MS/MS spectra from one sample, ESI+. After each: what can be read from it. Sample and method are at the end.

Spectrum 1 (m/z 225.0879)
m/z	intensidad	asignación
106.0665	0.03
114.0915	0.09
121.0761	0.30	C7H9N2+
122.0617	0.03
124.0758	0.12	C7H10NO+
149.0709	1.00	C8H9N2O+ loss of C2H4O3
150.0745	0.10
159.0328	0.10
167.0813	0.06	C8H11N2O2+ loss of C2H2O2
167.1204	0.05
177.0454	0.03
183.0130	0.07
185.0119	0.13
185.9304	0.03
192.0765	0.36
193.0998	0.04
203.0225	0.44
203.9386	0.06
207.1152	0.03
209.1033	0.12
221.0331	0.19
225.0900	0.04	C10H13N2O4+ (precursor)
Ion C10H13N2O4+, likely [M+H]+ of C10H12N2O4; structure open. Likely class: Benzene and substituted derivatives. Eluted at 45 s.

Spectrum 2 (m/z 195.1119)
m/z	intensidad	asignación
89.0603	0.06
106.0654	0.03
107.0742	0.02
114.0915	0.04	C6H12NO+ loss of C4H3NO
117.0575	0.03
132.0807	0.11	C9H10N+ loss of CH5NO2
133.0870	0.03
134.0856	0.02
135.0457	0.11	C8H7O2+ loss of C2H8N2
136.0473	0.03
149.0708	0.04	C8H9N2O+ loss of C2H6O
149.1073	0.09	C9H13N2+ loss of CH2O2
150.0805	0.07
150.0932	0.08	C9H12NO+ loss of CH3NO
151.0884	0.09	C8H11N2O+ loss of C2H4O
159.0935	0.02
162.0808	0.03
177.0673	0.09
177.1021	1.00	C10H13N2O+ loss of H2O
178.0706	0.04
178.1056	0.13
193.1003	0.02
Tentative composition C10H15N2O2+. Another ion of the same compound would help confirm this. Eluted at 75 s.

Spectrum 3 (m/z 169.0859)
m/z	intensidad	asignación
79.0548	0.05	C6H7+ loss of C3H6O3
81.0704	0.35	C6H9+ loss of C3H4O3
82.0739	0.02
89.0714	0.03
99.0808	0.03
109.0651	1.00	C7H9O+ loss of C2H4O2
110.0684	0.10
111.0443	0.15	C6H7O2+ loss of C3H6O
123.0806	0.46	C8H11O+ loss of CH2O2
124.0839	0.05
127.0756	0.04	C7H11O2+ loss of C2H2O
141.0911	0.05	C8H13O2+ loss of CO
149.0709	0.04
149.1071	0.03
169.0860	0.09	C9H13O3+ (precursor)
Ion C9H13O3+, likely [M+H]+ of C9H12O3; structure open. Eluted at 108 s.
Structure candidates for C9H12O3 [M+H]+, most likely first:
3-methyl-2-(3-oxobutyl)-2H-furan-5-one, CC(=O)CCC1OC(=O)C=C1C, p=0.13
3,5-dimethyl-5-(2-oxopropyl)furan-2-one, CC(=O)CC1(C)C=C(C)C(=O)O1, p=0.05
CC(=O)CCC1=C(C)COC1=O (in silico), p=0.04
not listed, p=0.78

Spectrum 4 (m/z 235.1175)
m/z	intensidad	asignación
83.0496	0.10	C5H7O+
86.0978	0.12
89.0602	0.10
100.0762	0.07
101.0600	0.33	C5H9O2+
111.0443	0.47	C6H7O2+
114.0916	0.32
129.0547	0.28
147.0672	0.08	C7H7N4+ loss of C4H8O2
149.0709	0.20
155.0701	0.64
158.1176	0.07
173.0808	1.00	C9H9N4+ loss of C2H6O2
174.0867	0.08
183.9147	0.07
193.0976	0.07
199.0965	0.09
213.9259	0.34
214.0854	0.07
217.1069	0.52	C11H13N4O+ loss of H2O
218.1142	0.07
219.0761	0.09
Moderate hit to Piroximone, CCc1[nH]c(=O)[nH]c1C(=O)c1ccncc1; C11H11N3O2 as [M+NH4]+. The formula is firmer than the structure. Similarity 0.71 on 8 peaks. Eluted at 121 s.

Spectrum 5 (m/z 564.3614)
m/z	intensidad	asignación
87.0446	0.11	C4H7O2+
89.0602	1.00	C4H9O2+
90.0642	0.04
114.0914	0.09
131.0714	0.02
133.0859	0.65	C6H13O3+
134.0912	0.06
158.1196	0.05
177.1121	0.22	C8H17O4+
221.1404	0.04
547.3320	0.09	C24H51O13+ loss of NH3
Ion formula C24H54NO13+; adduct and structure open. Likely class: Organooxygen compounds. Eluted at 155 s.

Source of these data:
Species: Homo sapiens
Acquired on: Q Exactive
Preparation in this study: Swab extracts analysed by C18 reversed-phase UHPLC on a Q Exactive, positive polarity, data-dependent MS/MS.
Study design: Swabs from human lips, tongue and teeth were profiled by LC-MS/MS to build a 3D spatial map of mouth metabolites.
Material: mouth swab
Method: C18 RP-UHPLC, Q Exactive, positive mode
Study: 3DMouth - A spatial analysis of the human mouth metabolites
